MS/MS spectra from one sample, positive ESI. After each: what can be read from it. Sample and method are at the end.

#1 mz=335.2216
(85.0285,157) "C4H5O2+"
(93.0699,230) "C7H9+"
(95.0855,862) "C7H11+"
(97.0648,168) "C6H9O+"
(99.0804,152) "C6H11O+"
(109.1012,392) "C8H13+"
(111.0441,240) "C6H7O2+"
(119.0856,357) "C9H11+"
(125.0597,330) "C7H9O2+"
(137.0961,345) "C9H13O+"
(147.0804,161) "C10H11O+"
(151.1118,182) "C10H15O+"
(155.1067,1000) "C9H15O2+"
(203.1066,163) "C13H15O2+"
Interpretation: Composition C20H31O4+; not identified further. Estimated probability 0.98. Retention time: 10.0 min.

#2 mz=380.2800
(107.0855,172) "C8H11+"
(119.0856,202) "C9H11+"
(121.1011,169) "C9H13+"
(123.1168,259) "C9H15+"
(135.1168,192) "C10H15+"
(145.1012,198) "C11H13+"
(159.1170,173) "C12H15+"
(187.1482,232) "C14H19+"
(189.1637,166) "C14H21+"
(201.1637,167) "C15H21+"
(227.1795,285)
(267.2109,307) "C20H27+"
(285.2214,1000) "C20H29O+ loss of C2H9NO3"
(303.2319,213) "C20H31O2+ loss of C2H7NO2"
Interpretation: C22H38NO4+; most likely C22H34O4 as [M+NH4]+. No structure assigned. Estimated probability 0.97. Retention time: 10.0 min.

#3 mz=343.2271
(79.0545,211) "C6H7+"
(81.0701,171) "C6H9+"
(91.0543,287) "C7H7+"
(93.0700,298) "C7H9+"
(95.0856,1000) "C7H11+"
(105.0700,251) "C8H9+"
(109.1012,172) "C8H13+"
(117.0699,178) "C9H9+"
(119.0856,200) "C9H11+"
(129.0699,204) "C10H9+"
(131.0857,396) "C10H11+"
(145.1013,265) "C11H13+"
(169.1012,184) "C13H13+"
(343.2271,185) "C22H31O3+ precursor"
Interpretation: C22H31O3+; most likely C22H30O3 as [M+H]+. No structure assigned. Estimated probability 0.87. Retention time: 9.8 min.
Candidates, with the chance of each: Iloprost, CC#CCC(C)C(O)C=CC1C(O)CC2CC(=CCCCC(=O)O)CC21 as [M+H-H2O]+, p=0.11; CC12CCC3C(CC(O)C45CC4CCC35C)C1CCC21C=CC(=O)O1 as [M+H]+, p=0.04; CCC=CCC1OC1=CC=CCC=CCC=CCC=CCCC(=O)O as [M+H]+, p=0.03; other, p=0.82

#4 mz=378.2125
(79.0544,307) "C6H7+"
(85.0648,311) "C5H9O+"
(91.0543,332) "C7H7+"
(93.0699,371) "C7H9+"
(95.0855,447) "C7H11+"
(97.0649,1000) "C6H9O+"
(99.0442,934) "C5H7O2+"
(101.0599,334) "C5H9O2+"
(109.1010,274) "C8H13+"
(111.0803,352) "C7H11O+"
(113.0595,326) "C6H9O2+"
(117.0701,273) "C9H9+"
(123.0805,368) "C8H11O+"
(215.1062,302) "C14H15O2+"
Interpretation: Tentative composition C17H32NO8+. Estimated probability 0.84. Retention time: 9.9 min.

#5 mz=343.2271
(79.0544,500) "C6H7+"
(81.0700,493) "C6H9+"
(91.0542,806) "C7H7+"
(93.0699,687) "C7H9+"
(95.0855,614) "C7H11+"
(105.0699,703) "C8H9+"
(117.0698,566) "C9H9+"
(119.0856,624) "C9H11+"
(131.0855,715) "C10H11+"
(145.1012,589) "C11H13+"
(147.1169,803) "C11H15+"
(189.1274,1000) "C13H17O+"
(325.2156,785) "C22H29O2+ loss of H2O"
(343.2270,883) "C22H31O3+ precursor"
Interpretation: Composition C22H31O3+; not identified further. Estimated probability 1.00. Retention time: 10.0 min.

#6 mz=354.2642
(79.0544,652) "C6H7+"
(81.0701,800) "C6H9+"
(91.0543,979) "C7H7+"
(93.0699,757) "C7H9+"
(95.0856,485) "C7H11+"
(105.0699,646) "C8H9+"
(117.0699,1000) "C9H9+"
(119.0856,739) "C9H11+"
(129.0698,431) "C10H9+"
(131.0856,591) "C10H11+"
(133.1012,516) "C10H13+"
(143.0856,491) "C11H11+"
(145.1012,399) "C11H13+"
(161.0962,448) "C11H13O+"
Interpretation: C20H36NO4+; most likely C20H32O4 as [M+NH4]+. No structure assigned. Estimated probability 0.98. Retention time: 9.9 min.

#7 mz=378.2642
(79.0544,678) "C6H7+"
(81.0701,520) "C6H9+"
(91.0543,1000) "C7H7+"
(93.0699,696) "C7H9+"
(95.0856,412) "C7H11+"
(97.0649,399) "C6H9O+"
(105.0700,766) "C8H9+"
(117.0699,704) "C9H9+"
(119.0856,742) "C9H11+"
(129.0699,584) "C10H9+"
(131.0856,776) "C10H11+"
(143.0855,450) "C11H11+"
(145.1012,443) "C11H13+"
(169.1012,420) "C13H13+"
Interpretation: Composition C22H36NO4+; not identified further. Estimated probability 1.00. Retention time: 10.0 min.

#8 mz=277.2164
(79.0545,575) "C6H7+"
(81.0701,345) "C6H9+"
(91.0544,214) "C7H7+"
(93.0700,1000) "C7H9+"
(95.0855,337) "C7H11+"
(105.0699,230) "C8H9+"
(107.0856,548) "C8H11+"
(109.1011,232) "C8H13+"
(119.0857,195) "C9H11+"
(121.1012,651) "C9H13+"
(133.1012,255) "C10H13+"
(135.1168,730) "C10H15+"
(149.1327,382) "C11H17+"
(277.2164,715) "C18H29O2+ precursor"
Interpretation: Composition C18H29O2+; not identified further. Estimated probability 1.00. Retention time: 10.1 min.

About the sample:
Study organism: Coral
Mass spectrometer: Q Exactive
Title: Coral Organelles
